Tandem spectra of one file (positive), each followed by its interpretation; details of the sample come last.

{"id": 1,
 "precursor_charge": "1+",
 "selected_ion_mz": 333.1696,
 "peak_list": [[119.085, 14, "C9H11+"], [171.117, 15, "C13H15+"], [185.133, 15, "C14H17+"], [187.112, 15, "C13H15O+"], [269.154, 19, "C18H21O2+ (loss of CH2O2 + H2O)"], [287.164, 27, "C18H23O3+ (loss of CH2O2)"], [297.185, 18], [315.159, 35, "C19H23O4+ (loss of H2O)"], [315.196, 30], [333.169, 100, "C19H25O5+ precursor"]]}
Call: Composition C19H25O5+; not identified further. (p = 1.00). Observed at 7.4 min.

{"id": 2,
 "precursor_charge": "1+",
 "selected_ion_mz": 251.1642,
 "peak_list": [[119.086, 8, "C9H11+"], [131.085, 13, "C10H11+"], [145.101, 17, "C11H13+"], [147.117, 7, "C11H15+"], [173.133, 56, "C13H17+ (loss of C2H6O3)"], [177.127, 14, "C12H17O+ (loss of C3H6O2)"], [191.143, 12, "C13H19O+ (loss of C2H4O2)"], [219.138, 100, "C14H19O2+ (loss of CH4O)"], [233.153, 10, "C15H21O2+ (loss of H2O)"], [251.164, 21, "C15H23O3+ precursor"]]}
Call: Likely formula C15H22O3 ([M+H]+, ion C15H23O3+). (p = 0.92). Observed at 7.4 min.

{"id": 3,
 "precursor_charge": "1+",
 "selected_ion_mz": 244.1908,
 "peak_list": [[81.070, 8, "C6H9+"], [83.086, 7, "C6H11+"], [95.086, 8, "C7H11+"], [97.101, 6, "C7H13+"], [107.086, 6, "C8H11+"], [121.101, 6, "C9H13+"], [163.148, 15, "C12H19+ (loss of CH7NO3)"], [180.175, 30, "C12H22N+ (loss of CH2O2 + H2O)"], [181.159, 6, "C12H21O+ (loss of CH5NO2)"], [226.180, 100, "C13H24NO2+ (loss of H2O)"]]}
Call: Likely formula C13H25NO3 ([M+H]+, ion C13H26NO3+). Class: Fatty Acyls. (p = 0.99). Observed at 7.4 min.
Structure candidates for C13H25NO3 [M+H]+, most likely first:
13-amino-13-oxotridecanoic acid, NC(=O)CCCCCCCCCCCC(=O)O (in silico) (21%)
other (79%)

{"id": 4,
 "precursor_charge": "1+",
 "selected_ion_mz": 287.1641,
 "peak_list": [[157.101, 15, "C12H13+"], [201.127, 19, "C14H17O+ (loss of C4H6O2)"], [223.148, 14, "C17H19+ (loss of CH2O2 + H2O)"], [227.108, 12], [227.143, 21, "C16H19O+ (loss of C2H4O2)"], [229.122, 15, "C15H17O2+ (loss of C3H6O)"], [241.158, 28, "C17H21O+ (loss of CH2O2)"], [245.153, 13, "C16H21O2+ (loss of C2H2O)"], [269.154, 61, "C18H21O2+ (loss of H2O)"], [287.165, 100, "C18H23O3+ precursor"]]}
Call: Composition C18H23O3+; not identified further. (p = 1.00). Observed at 7.4 min.

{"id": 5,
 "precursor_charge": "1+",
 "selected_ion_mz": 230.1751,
 "peak_list": [[93.070, 6, "C7H9+"], [97.065, 7, "C6H9O+"], [107.086, 8, "C8H11+"], [135.117, 35, "C10H15+ (loss of C2H9NO3)"], [152.143, 18, "C10H18N+ (loss of C2H6O3)"], [153.127, 22, "C10H17O+ (loss of C2H7NO2)"], [163.112, 7, "C11H15O+ (loss of CH9NO2)"], [170.154, 7, "C10H20NO+ (loss of C2H4O2)"], [180.138, 6, "C11H18NO+ (loss of CH6O2)"], [198.149, 100, "C11H20NO2+ (loss of CH4O)"]]}
Call: Likely formula C12H23NO3 ([M+H]+, ion C12H24NO3+). Class: Fatty Acyls. (p = 1.00). Observed at 7.4 min.

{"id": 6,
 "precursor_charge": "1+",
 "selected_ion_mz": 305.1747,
 "peak_list": [[83.049, 22, "C5H7O+"], [163.075, 27, "C10H11O2+"], [173.096, 71, "C12H13O+"], [201.127, 27, "C14H17O+"], [203.107, 52, "C13H15O2+"], [229.122, 23, "C15H17O2+ (loss of C3H8O2)"], [245.154, 33, "C16H21O2+ (loss of C2H4O2)"], [247.133, 27, "C15H19O3+ (loss of C3H6O)"], [287.164, 59, "C18H23O3+ (loss of H2O)"], [305.174, 100, "C18H25O4+ precursor"]]}
Call: Composition C18H25O4+; not identified further. (p = 1.00). Observed at 7.5 min.

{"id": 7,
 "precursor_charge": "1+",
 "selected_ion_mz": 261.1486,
 "peak_list": [[121.065, 12, "C8H9O+"], [145.101, 17, "C11H13+"], [159.081, 15, "C11H11O+"], [173.132, 14, "C13H17+ (loss of C3H4O3)"], [197.132, 17, "C15H17+ (loss of CH2O2 + H2O)"], [201.127, 29, "C14H17O+ (loss of C2H4O2)"], [215.143, 40, "C15H19O+ (loss of CH2O2)"], [225.127, 14, "C16H17O+ (loss of 2 H2O)"], [243.138, 54, "C16H19O2+ (loss of H2O)"], [261.149, 100, "C16H21O3+ precursor"]]}
Call: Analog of Terrecyclic Acid (C=C1C(=O)CC2C3CCC(C(=O)O)C12CC3(C)C); mass difference +12.0000, +C. 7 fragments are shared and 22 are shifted. Likely C16H20O3, observed as [M+H]+. The link is tentative. Observed at 7.5 min.

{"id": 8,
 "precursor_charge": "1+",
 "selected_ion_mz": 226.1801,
 "peak_list": [[83.086, 2, "C6H11+"], [95.086, 2], [110.096, 5, "C7H12N+"], [137.133, 2], [138.091, 5, "C8H12NO+ (loss of C5H12O)"], [162.007, 2], [180.175, 16, "C12H22N+ (loss of CH2O2)"], [198.185, 3, "C12H24NO+ (loss of CO)"], [208.170, 56, "C13H22NO+ (loss of H2O)"], [226.180, 100, "C13H24NO2+ precursor"]]}
Call: Likely formula C13H23NO2 ([M+H]+, ion C13H24NO2+). (p = 0.87). Observed at 7.5 min.

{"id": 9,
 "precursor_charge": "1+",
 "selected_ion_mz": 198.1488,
 "peak_list": [[81.070, 16, "C6H9+"], [93.070, 24, "C7H9+"], [95.086, 14, "C7H11+"], [97.065, 23, "C6H9O+"], [107.086, 33, "C8H11+ (loss of C3H9NO2)"], [135.117, 86, "C10H15+ (loss of CH5NO2)"], [152.143, 82, "C10H18N+ (loss of CH2O2)"], [153.127, 36, "C10H17O+ (loss of CH3NO)"], [170.154, 17, "C10H20NO+ (loss of CO)"], [198.149, 100, "C11H20NO2+ precursor"]]}
Call: Composition C11H20NO2+; not identified further. (p = 1.00) Possibly an in-source product of scan 5. Observed at 7.5 min.

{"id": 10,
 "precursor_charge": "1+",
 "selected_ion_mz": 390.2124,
 "peak_list": [[213.091, 23, "C14H13O2+"], [231.102, 53], [245.117, 29, "C15H17O3+"], [249.112, 23], [259.097, 47, "C15H15O4+"], [263.128, 37, "C15H19O4+"], [273.112, 21, "C16H17O4+"], [291.123, 67, "C16H19O5+ (loss of C2H13NO3)"], [309.133, 31, "C16H21O6+ (loss of C2H11NO2)"], [323.149, 100, "C17H23O6+ (loss of CH9NO2)"]]}
Call: Likely formula C18H28O8 ([M+NH4]+, ion C18H32NO8+). (p = 0.93). Observed at 7.5 min.

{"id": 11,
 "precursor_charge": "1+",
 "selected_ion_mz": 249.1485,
 "peak_list": [[107.086, 21, "C8H11+"], [147.080, 29, "C10H11O+"], [147.117, 22, "C11H15+"], [149.096, 22, "C10H13O+"], [185.133, 25, "C14H17+ (loss of CH2O2 + H2O)"], [189.128, 33, "C13H17O+ (loss of C2H4O2)"], [203.143, 37, "C14H19O+ (loss of CH2O2)"], [205.159, 44, "C14H21O+ (loss of CO2)"], [231.138, 74, "C15H19O2+ (loss of H2O)"], [249.148, 100, "C15H21O3+ precursor"]]}
Call: Likely formula C15H20O3 ([M+H]+, ion C15H21O3+). (p = 0.80). Observed at 7.5 min.

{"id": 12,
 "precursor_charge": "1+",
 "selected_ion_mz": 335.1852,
 "peak_list": [[109.101, 24, "C8H13+"], [119.086, 24, "C9H11+"], [145.101, 24, "C11H13+"], [159.117, 23, "C12H15+"], [161.096, 22, "C11H13O+"], [257.154, 23, "C17H21O2+ (loss of C2H6O3)"], [271.169, 34, "C18H23O2+ (loss of CH2O2 + H2O)"], [299.165, 38, "C19H23O3+ (loss of 2 H2O)"], [317.175, 57, "C19H25O4+ (loss of H2O)"], [335.185, 100, "C19H27O5+ precursor"]]}
Call: Composition C19H27O5+; not identified further. (p = 1.00). Observed at 7.5 min.

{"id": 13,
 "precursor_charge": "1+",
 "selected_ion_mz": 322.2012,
 "peak_list": [[163.076, 11, "C10H11O2+"], [203.107, 29, "C13H15O2+"], [245.153, 10, "C16H21O2+ (loss of C2H7NO2)"], [247.133, 12, "C15H19O3+ (loss of C3H9NO)"], [259.169, 16, "C17H23O2+ (loss of CH5NO2)"], [269.154, 17, "C18H21O2+ (loss of 2 H2O + NH3)"], [287.164, 47, "C18H23O3+ (loss of H2O + NH3)"], [305.138, 14], [305.174, 100, "C18H25O4+ (loss of NH3)"], [322.203, 26, "C18H28NO4+ precursor"]]}
Call: Composition C18H28NO4+; not identified further. (p = 1.00). Observed at 7.5 min.

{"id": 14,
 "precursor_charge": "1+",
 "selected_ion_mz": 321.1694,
 "peak_list": [[121.101, 12, "C9H13+"], [159.117, 14, "C12H15+"], [243.138, 16, "C16H19O2+ (loss of C2H6O3)"], [261.149, 14, "C16H21O3+ (loss of C2H4O2)"], [275.164, 14, "C17H23O3+ (loss of CH2O2)"], [285.149, 14, "C18H21O3+ (loss of 2 H2O)"], [285.185, 13], [303.159, 34, "C18H23O4+ (loss of H2O)"], [303.195, 15], [321.169, 100, "C18H25O5+ precursor"]]}
Call: Composition C18H25O5+; not identified further. (p = 1.00). Observed at 7.5 min.

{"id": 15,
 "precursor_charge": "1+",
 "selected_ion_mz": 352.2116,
 "peak_list": [[155.107, 74, "C9H15O2+"], [257.154, 22, "C17H21O2+ (loss of C2H9NO3)"], [271.169, 32, "C18H23O2+ (loss of CH7NO3)"], [289.144, 22, "C17H21O4+ (loss of C2H9NO)"], [289.180, 42, "C18H25O3+ (loss of CH5NO2)"], [299.164, 32, "C19H23O3+ (loss of 2 H2O + NH3)"], [317.175, 88, "C19H25O4+ (loss of H2O + NH3)"], [335.148, 43], [335.186, 100, "C19H27O5+ (loss of NH3)"], [352.215, 31, "C19H30NO5+ precursor"]]}
Call: Composition C19H30NO5+; not identified further. (p = 1.00). Observed at 7.5 min.

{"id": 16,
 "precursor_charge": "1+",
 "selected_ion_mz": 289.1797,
 "peak_list": [[83.049, 9, "C5H7O+"], [135.081, 17, "C9H11O+"], [149.096, 100, "C10H13O+"], [187.112, 8, "C13H15O+"], [213.128, 13, "C15H17O+ (loss of C3H8O2)"], [229.159, 10, "C16H21O+ (loss of C2H4O2)"], [231.138, 8, "C15H19O2+ (loss of C3H6O)"], [243.138, 8, "C16H19O2+ (loss of C2H6O)"], [271.169, 21, "C18H23O2+ (loss of H2O)"], [289.180, 31, "C18H25O3+ precursor"]]}
Call: Composition C18H25O3+; not identified further. (p = 1.00). Observed at 7.5 min.

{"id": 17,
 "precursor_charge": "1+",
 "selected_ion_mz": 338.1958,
 "peak_list": [[243.138, 9, "C16H19O2+ (loss of C2H9NO3)"], [257.154, 14, "C17H21O2+ (loss of CH7NO3)"], [261.149, 10, "C16H21O3+ (loss of C2H7NO2)"], [275.164, 38, "C17H23O3+ (loss of CH5NO2)"], [285.148, 9, "C18H21O3+ (loss of 2 H2O + NH3)"], [289.144, 8, "C17H21O4+ (loss of CH7NO)"], [303.159, 43, "C18H23O4+ (loss of H2O + NH3)"], [303.195, 9], [321.134, 8], [321.169, 100, "C18H25O5+ (loss of NH3)"]]}
Call: Likely formula C18H24O5 ([M+NH4]+, ion C18H28NO5+). (p = 0.95). Observed at 7.5 min.

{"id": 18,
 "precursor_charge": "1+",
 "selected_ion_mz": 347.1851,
 "peak_list": [[107.085, 10, "C8H11+"], [119.086, 10, "C9H11+"], [121.101, 10, "C9H13+"], [157.102, 10, "C12H13+"], [171.117, 9, "C13H15+"], [283.170, 14, "C19H23O2+ (loss of CH2O2 + H2O)"], [301.180, 14, "C19H25O3+ (loss of CH2O2)"], [311.164, 14, "C20H23O3+ (loss of 2 H2O)"], [329.175, 30, "C20H25O4+ (loss of H2O)"], [347.185, 100, "C20H27O5+ precursor"]]}
Call: Composition C20H27O5+; not identified further. (p = 1.00). Observed at 7.6 min.

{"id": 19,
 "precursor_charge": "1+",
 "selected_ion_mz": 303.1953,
 "peak_list": [[97.065, 38, "C6H9O+"], [119.086, 21, "C9H11+"], [183.117, 20, "C14H15+"], [197.133, 20, "C15H17+"], [243.138, 24, "C16H19O2+ (loss of C3H8O)"], [257.154, 28, "C17H21O2+ (loss of C2H6O)"], [267.175, 32, "C19H23O+ (loss of 2 H2O)"], [285.149, 43], [285.185, 61, "C19H25O2+ (loss of H2O)"], [303.196, 100, "C19H27O3+ precursor"]]}
Call: Composition C19H27O3+; not identified further. (p = 1.00). Observed at 7.6 min.

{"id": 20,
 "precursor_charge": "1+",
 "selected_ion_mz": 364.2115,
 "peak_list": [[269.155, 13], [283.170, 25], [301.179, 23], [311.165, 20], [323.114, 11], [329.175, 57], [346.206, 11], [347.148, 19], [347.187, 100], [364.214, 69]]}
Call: Unassigned. Observed at 7.6 min.

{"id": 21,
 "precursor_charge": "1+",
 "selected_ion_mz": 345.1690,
 "peak_list": [[107.086, 7, "C8H11+"], [157.101, 7, "C12H13+"], [171.117, 7, "C13H15+"], [281.154, 7, "C19H21O2+ (loss of CH2O2 + H2O)"], [299.164, 14, "C19H23O3+ (loss of CH2O2)"], [300.127, 14], [309.185, 7], [327.159, 17, "C20H23O4+ (loss of H2O)"], [327.196, 13], [345.168, 100, "C20H25O5+ precursor"]]}
Call: Composition C20H25O5+; not identified further. (p = 1.00). Observed at 7.6 min.

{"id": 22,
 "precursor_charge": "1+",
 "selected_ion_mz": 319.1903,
 "peak_list": [[157.101, 19, "C12H13+"], [171.117, 23, "C13H15+"], [185.133, 21, "C14H17+"], [255.175, 24, "C18H23O+ (loss of CH2O2 + H2O)"], [259.170, 19, "C17H23O2+ (loss of C2H4O2)"], [273.185, 23, "C18H25O2+ (loss of CH2O2)"], [283.170, 31, "C19H23O2+ (loss of 2 H2O)"], [301.144, 25], [301.180, 69, "C19H25O3+ (loss of H2O)"], [319.191, 100, "C19H27O4+ precursor"]]}
Call: Composition C19H27O4+; not identified further. (p = 1.00). Observed at 7.6 min.

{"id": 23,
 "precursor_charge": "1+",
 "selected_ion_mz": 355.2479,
 "peak_list": [[95.086, 36, "C7H11+"], [107.085, 21, "C8H11+"], [109.101, 23, "C8H13+"], [113.096, 29, "C7H13O+"], [121.101, 21, "C9H13+"], [175.148, 18, "C13H19+"], [183.102, 15, "C10H15O3+"], [199.087, 15], [319.226, 18, "C20H31O3+ (loss of 2 H2O)"], [337.238, 100, "C20H33O4+ (loss of H2O)"]]}
Call: Composition C20H35O5+; not identified further. (p = 1.00). Observed at 7.6 min.

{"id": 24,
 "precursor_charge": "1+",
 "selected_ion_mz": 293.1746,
 "peak_list": [[107.086, 30, "C8H11+"], [133.101, 30, "C10H13+"], [173.132, 32, "C13H17+"], [215.144, 36, "C15H19O+ (loss of C2H6O3)"], [229.159, 29, "C16H21O+ (loss of CH2O2 + H2O)"], [233.154, 32, "C15H21O2+ (loss of C2H4O2)"], [248.201, 41], [257.154, 34, "C17H21O2+ (loss of 2 H2O)"], [275.164, 75, "C17H23O3+ (loss of H2O)"], [293.174, 100, "C17H25O4+ precursor"]]}
Call: Composition C17H25O4+; not identified further. (p = 1.00). Observed at 7.7 min.

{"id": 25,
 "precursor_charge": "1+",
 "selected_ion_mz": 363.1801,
 "peak_list": [[95.085, 92, "C7H11+"], [105.070, 32, "C8H9+"], [157.101, 51, "C12H13+"], [171.117, 32, "C13H15+"], [189.127, 30, "C13H17O+"], [217.123, 36, "C14H17O2+"], [249.148, 32, "C15H21O3+"], [345.169, 40, "C20H25O5+ (loss of H2O)"], [345.207, 34], [363.179, 100, "C20H27O6+ precursor"]]}
Call: Composition C20H27O6+; not identified further. (p = 1.00). Observed at 7.7 min.

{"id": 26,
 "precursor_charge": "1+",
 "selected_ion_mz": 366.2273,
 "peak_list": [[155.107, 23, "C9H15O2+"], [271.170, 30, "C18H23O2+ (loss of C2H9NO3)"], [285.185, 40, "C19H25O2+ (loss of CH7NO3)"], [303.159, 37, "C18H23O4+ (loss of C2H9NO)"], [303.195, 31, "C19H27O3+ (loss of CH5NO2)"], [313.180, 49, "C20H25O3+ (loss of 2 H2O + NH3)"], [331.154, 58], [331.191, 100, "C20H27O4+ (loss of H2O + NH3)"], [349.164, 85], [349.202, 93, "C20H29O5+ (loss of NH3)"]]}
Call: Likely formula C20H28O5 ([M+NH4]+, ion C20H32NO5+). (p = 0.97). Observed at 7.7 min.

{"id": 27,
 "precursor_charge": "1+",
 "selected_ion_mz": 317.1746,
 "peak_list": [[155.085, 24, "C12H11+"], [157.101, 27, "C12H13+"], [197.133, 33, "C15H17+"], [215.143, 30, "C15H19O+"], [219.101, 32, "C13H15O3+ (loss of C6H10O)"], [267.138, 23, "C18H19O2+ (loss of CH6O2)"], [271.169, 25, "C18H23O2+ (loss of CH2O2)"], [285.149, 27, "C18H21O3+ (loss of CH4O)"], [299.164, 35, "C19H23O3+ (loss of H2O)"], [317.174, 100, "C19H25O4+ precursor"]]}
Call: Composition C19H25O4+; not identified further. (p = 1.00). Observed at 7.7 min.

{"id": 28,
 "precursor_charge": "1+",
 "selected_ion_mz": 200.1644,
 "peak_list": [[81.070, 100, "C6H9+"], [85.065, 51, "C5H9O+"], [95.085, 97, "C7H11+"], [105.070, 14, "C8H9+ (loss of C3H13NO2)"], [119.086, 14, "C9H11+ (loss of C2H11NO2)"], [121.101, 13, "C9H13+ (loss of C2H9NO2)"], [123.117, 17, "C9H15+ (loss of C2H7NO2)"], [147.117, 55, "C11H15+ (loss of 2 H2O + NH3)"], [165.127, 39, "C11H17O+ (loss of H2O + NH3)"], [183.138, 19, "C11H19O2+ (loss of NH3)"]]}
Call: Composition C11H22NO2+; not identified further. (p = 0.96). Observed at 7.7 min.

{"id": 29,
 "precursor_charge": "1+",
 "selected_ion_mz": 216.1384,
 "peak_list": [[84.045, 13, "C4H6NO+"], [91.054, 3, "C7H7+"], [117.070, 3, "C9H9+ (loss of C5H9NO)"], [124.076, 11, "C7H10NO+ (loss of C7H8)"], [129.070, 2, "C10H9+ (loss of C4H9NO)"], [138.091, 10, "C8H12NO+ (loss of C6H6)"], [157.101, 3, "C12H13+ (loss of C2H5NO)"], [181.101, 1, "C14H13+ (loss of H2O + NH3)"], [188.143, 2, "C13H18N+ (loss of CO)"], [216.138, 100, "C14H18NO+ precursor"]]}
Call: Likely formula C14H17NO ([M+H]+, ion C14H18NO+). (p = 0.87). Observed at 7.7 min.
Structure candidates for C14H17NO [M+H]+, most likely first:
5-benzyl-1,2,5,6,7,8-hexahydropyrrolizin-3-one, O=C1CCC2CCC(Cc3ccccc3)N12 (45%)
other (55%)

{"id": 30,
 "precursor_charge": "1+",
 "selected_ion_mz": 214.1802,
 "peak_list": [[81.070, 57, "C6H9+"], [95.086, 49, "C7H11+"], [105.070, 17, "C8H9+"], [119.086, 25, "C9H11+ (loss of C3H13NO2)"], [147.117, 31, "C11H15+ (loss of CH9NO2)"], [151.148, 15, "C11H19+ (loss of CH5NO2)"], [165.127, 13, "C11H17O+ (loss of CH7NO)"], [182.154, 22, "C11H20NO+ (loss of CH4O)"], [197.153, 16, "C12H21O2+ (loss of NH3)"], [214.180, 100, "C12H24NO2+ precursor"]]}
Call: Composition C12H24NO2+; not identified further. (p = 1.00). Observed at 7.7 min.

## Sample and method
Source given for the study: environmental samples
Instrument: Q Exactive
Study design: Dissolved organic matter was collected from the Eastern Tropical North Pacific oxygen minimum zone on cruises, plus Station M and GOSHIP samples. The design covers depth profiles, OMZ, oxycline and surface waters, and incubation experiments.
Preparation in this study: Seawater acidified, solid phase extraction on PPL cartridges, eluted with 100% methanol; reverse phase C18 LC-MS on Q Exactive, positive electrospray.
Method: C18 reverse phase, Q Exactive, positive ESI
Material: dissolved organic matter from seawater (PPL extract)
Extract: solid phase extraction (PPL), methanol
Setting: oxycline
Data set: Lab ETNP 2017 and 2018
Accession: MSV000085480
